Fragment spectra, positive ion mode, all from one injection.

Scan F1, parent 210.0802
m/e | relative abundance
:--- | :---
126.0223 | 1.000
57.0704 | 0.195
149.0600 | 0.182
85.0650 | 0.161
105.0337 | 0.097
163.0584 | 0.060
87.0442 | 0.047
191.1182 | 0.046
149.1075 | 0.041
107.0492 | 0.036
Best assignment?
Ion C7H16NO4S+, likely [M+H]+ of C7H15NO4S; structure open. Likely class: Fatty Acyls. (p = 0.95). RT = 0.8 min.
Assigned peaks: 126.0223 C2H8NO3S+ loss of C5H8O; 105.0337 C7H5O+; 87.0442 C4H7O2+; 85.0650 C5H9O+; 57.0704 C4H9+

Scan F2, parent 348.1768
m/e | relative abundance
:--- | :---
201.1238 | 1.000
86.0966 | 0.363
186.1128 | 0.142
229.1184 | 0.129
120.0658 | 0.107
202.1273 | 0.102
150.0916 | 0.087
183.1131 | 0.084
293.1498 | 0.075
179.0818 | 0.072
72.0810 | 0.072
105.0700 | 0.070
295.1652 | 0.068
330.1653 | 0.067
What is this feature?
Ion C14H26N3O7+, likely [M+H]+ of C14H25N3O7; structure open. Likely class: Polypeptides. (p = 0.99). RT = 0.7 min.
Assigned peaks: 229.1184 C10H17N2O4+; 201.1238 C9H17N2O3+; 186.1128 C9H16NO3+; 183.1131 C9H15N2O2+; 179.0818 C9H11N2O2+; 150.0916 C9H12NO+; 120.0658 C4H10NO3+; 105.0700 C8H9+; 86.0966 C5H12N+; 72.0810 C4H10N+

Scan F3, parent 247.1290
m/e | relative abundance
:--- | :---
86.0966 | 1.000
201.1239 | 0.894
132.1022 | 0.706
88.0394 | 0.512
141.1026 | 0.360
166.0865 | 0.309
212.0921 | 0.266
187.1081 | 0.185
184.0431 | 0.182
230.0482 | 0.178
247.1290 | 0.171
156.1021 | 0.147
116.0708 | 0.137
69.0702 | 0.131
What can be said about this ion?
C10H18N2O5, seen as [M+H]+. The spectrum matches aspartylleucine, CC(C)CC(NC(=O)C(N)CC(=O)O)C(=O)O (MSI level 2). Stereochemistry is not determined. Belongs to Organic acids and derivatives / Carboxylic acids and derivatives. RT = 0.6 min.
Assigned peaks: 247.1290 precursor; 212.0921 C10H14NO4+ loss of H2O + NH3; 201.1239 C9H17N2O3+ loss of CH2O2; 187.1081 C8H15N2O3+ loss of C2H4O2; 166.0865 C9H12NO2+ loss of CH7NO3; 156.1021 C8H14NO2+ loss of C2H5NO3; 141.1026 C7H13N2O+; 132.1022 C6H14NO2+; 116.0708 C5H10NO2+; 88.0394 C3H6NO2+; 86.0966 C5H12N+; 69.0702 C5H9+

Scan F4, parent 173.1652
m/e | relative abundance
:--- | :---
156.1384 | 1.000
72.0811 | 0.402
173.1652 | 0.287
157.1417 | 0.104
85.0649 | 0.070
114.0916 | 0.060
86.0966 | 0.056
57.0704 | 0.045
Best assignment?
Ion C9H21N2O+, likely [M+H]+ of C9H20N2O; structure open. Likely class: Carboximidic acids and derivatives. (p = 0.99). RT = 0.7 min.
Assigned peaks: 173.1652 precursor; 156.1384 C9H18NO+ loss of NH3; 114.0916 C6H12NO+ loss of C3H9N; 86.0966 C5H12N+ loss of C4H9NO; 85.0649 C5H9O+ loss of C4H12N2; 72.0811 C4H10N+; 57.0704 C4H9+

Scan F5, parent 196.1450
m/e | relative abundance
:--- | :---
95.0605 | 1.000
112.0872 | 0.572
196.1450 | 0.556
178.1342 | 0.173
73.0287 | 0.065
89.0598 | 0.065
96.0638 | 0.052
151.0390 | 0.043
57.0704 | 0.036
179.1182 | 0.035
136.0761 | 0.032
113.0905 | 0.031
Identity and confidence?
Ion C10H18N3O+, likely [M+H]+ of C10H17N3O; structure open. Likely class: Fatty Acyls. (p = 0.98). RT = 0.7 min.
Assigned peaks: 196.1450 precursor; 178.1342 C10H16N3+ loss of H2O; 112.0872 C5H10N3+ loss of C5H8O; 95.0605 C5H7N2+

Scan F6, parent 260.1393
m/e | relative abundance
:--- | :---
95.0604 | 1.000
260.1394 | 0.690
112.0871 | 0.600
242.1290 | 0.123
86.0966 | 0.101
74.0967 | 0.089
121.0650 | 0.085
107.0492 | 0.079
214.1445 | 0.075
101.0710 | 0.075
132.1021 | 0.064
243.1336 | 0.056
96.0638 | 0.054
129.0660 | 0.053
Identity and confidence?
Ion C14H18N3O2+, likely [M+H]+ of C14H17N3O2; structure open. (p = 0.95). RT = 0.8 min.
Assigned peaks: 260.1394 precursor; 242.1290 C14H16N3O+ loss of H2O; 132.1021 C6H14NO2+; 129.0660 C5H9N2O2+; 121.0650 C8H9O+; 112.0871 C5H10N3+; 107.0492 C7H7O+; 101.0710 C4H9N2O+; 95.0604 C5H7N2+; 86.0966 C5H12N+; 74.0967 C4H12N+
Ranked candidates for C14H17N3O2 [M+H]+: O=C(CCc1ccccc1O)NCCc1cnc[nH]1 0.18; none of these 0.82

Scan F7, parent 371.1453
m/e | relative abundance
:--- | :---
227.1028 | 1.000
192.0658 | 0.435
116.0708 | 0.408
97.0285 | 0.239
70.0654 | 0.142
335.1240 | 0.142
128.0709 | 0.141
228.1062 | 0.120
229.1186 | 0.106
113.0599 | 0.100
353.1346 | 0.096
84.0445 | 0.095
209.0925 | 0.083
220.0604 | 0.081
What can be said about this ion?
Composition C16H23N2O8+; not identified further. Likely class: Carboxylic acids and derivatives. (p = 1.00). RT = 0.7 min.
Assigned peaks: 353.1346 C16H21N2O7+ loss of H2O; 335.1240 C16H19N2O6+ loss of 2 H2O; 229.1186 C10H17N2O4+; 227.1028 C10H15N2O4+; 220.0604 C11H10NO4+; 209.0925 C10H13N2O3+; 192.0658 C10H10NO3+; 128.0709 C6H10NO2+; 116.0708 C5H10NO2+; 113.0599 C6H9O2+; 97.0285 C5H5O2+; 84.0445 C4H6NO+; 70.0654 C4H8N+

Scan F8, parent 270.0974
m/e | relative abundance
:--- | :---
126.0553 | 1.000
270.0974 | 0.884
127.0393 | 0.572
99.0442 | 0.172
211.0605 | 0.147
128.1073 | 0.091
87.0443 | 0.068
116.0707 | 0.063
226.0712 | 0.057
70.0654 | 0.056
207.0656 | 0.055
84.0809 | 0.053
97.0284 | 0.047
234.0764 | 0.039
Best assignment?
Composition C12H16NO6+; not identified further. (p = 0.95). RT = 0.7 min.
Assigned peaks: 270.0974 precursor; 226.0712 C10H12NO5+ loss of C2H4O; 211.0605 C10H11O5+ loss of C2H5NO; 207.0656 C11H11O4+ loss of CH5NO2; 127.0393 C6H7O3+; 126.0553 C6H8NO2+; 116.0707 C5H10NO2+; 99.0442 C5H7O2+; 97.0284 C5H5O2+; 87.0443 C4H7O2+; 84.0809 C5H10N+; 70.0654 C4H8N+

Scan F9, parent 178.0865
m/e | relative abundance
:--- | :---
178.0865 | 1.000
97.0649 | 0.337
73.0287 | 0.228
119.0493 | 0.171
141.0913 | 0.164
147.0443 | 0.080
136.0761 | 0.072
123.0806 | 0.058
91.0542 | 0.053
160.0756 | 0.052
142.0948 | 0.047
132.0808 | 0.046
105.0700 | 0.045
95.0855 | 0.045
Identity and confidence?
Composition C10H12NO2+; not identified further. (p = 0.99). RT = 0.8 min.
Assigned peaks: 178.0865 precursor; 160.0756 C10H10NO+ loss of H2O; 147.0443 C9H7O2+ loss of CH5N; 136.0761 C8H10NO+ loss of C2H2O; 132.0808 C9H10N+ loss of CH2O2; 123.0806 C8H11O+ loss of C2HNO; 119.0493 C8H7O+ loss of C2H5NO; 105.0700 C8H9+ loss of C2H3NO2; 97.0649 C6H9O+ loss of C4H3NO; 95.0855 C7H11+ loss of C3HNO2; 91.0542 C7H7+ loss of C3H5NO2; 73.0287 C3H5O2+

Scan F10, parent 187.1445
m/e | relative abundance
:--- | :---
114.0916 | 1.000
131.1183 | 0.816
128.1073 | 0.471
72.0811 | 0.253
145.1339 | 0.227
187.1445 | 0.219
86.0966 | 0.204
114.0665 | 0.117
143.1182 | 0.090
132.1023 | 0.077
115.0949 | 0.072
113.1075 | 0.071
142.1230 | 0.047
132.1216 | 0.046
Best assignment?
Ion C9H19N2O2+, likely [M+H]+ of C9H18N2O2; structure open. Likely class: Carboxylic acids and derivatives. (p = 0.99). RT = 0.7 min.
Assigned peaks: 187.1445 precursor; 145.1339 C7H17N2O+ loss of C2H2O; 143.1182 C7H15N2O+ loss of C2H4O; 142.1230 C8H16NO+ loss of CH3NO; 132.1023 C6H14NO2+ loss of C3H5N; 131.1183 C6H15N2O+ loss of C3H4O; 128.1073 C7H14NO+ loss of C2H5NO; 114.0916 C6H12NO+ loss of C3H7NO; 113.1075 C6H13N2+ loss of C3H6O2; 86.0966 C5H12N+; 72.0811 C4H10N+
Ranked candidates for C9H18N2O2 [M+H]+: N-(4-acetamidobutyl)propanamide, CCC(=O)NCCCCNC(C)=O (in silico) 0.23; none of these 0.77

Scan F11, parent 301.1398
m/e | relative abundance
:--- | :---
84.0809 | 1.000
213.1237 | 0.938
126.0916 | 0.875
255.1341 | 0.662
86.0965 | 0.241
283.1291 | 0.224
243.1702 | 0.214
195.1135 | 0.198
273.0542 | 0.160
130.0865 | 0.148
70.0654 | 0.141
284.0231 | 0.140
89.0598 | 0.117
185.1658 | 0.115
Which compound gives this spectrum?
Ion C13H21N2O6+, likely [M+H]+ of C13H20N2O6; structure open. (p = 0.85). RT = 0.8 min.
Assigned peaks: 283.1291 C13H19N2O5+ loss of H2O; 255.1341 C12H19N2O4+ loss of CH2O2; 213.1237 C10H17N2O3+ loss of C3H4O3; 195.1135 C10H15N2O2+; 185.1658 C10H21N2O+; 130.0865 C6H12NO2+; 126.0916 C7H12NO+; 89.0598 C4H9O2+; 86.0965 C5H12N+; 84.0809 C5H10N+; 70.0654 C4H8N+

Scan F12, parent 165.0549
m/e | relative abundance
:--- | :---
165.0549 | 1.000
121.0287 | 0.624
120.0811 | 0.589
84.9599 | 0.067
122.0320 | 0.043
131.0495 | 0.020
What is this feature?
Not annotated. RT = 0.7 min

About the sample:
Organism: Homo sapiens
Acquired on: Q Exactive
Study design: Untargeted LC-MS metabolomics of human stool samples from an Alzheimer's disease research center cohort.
Material: stool
Data set: U19 Stanford ADRC Samples
Keywords: metabolomics, stool samples
Accession: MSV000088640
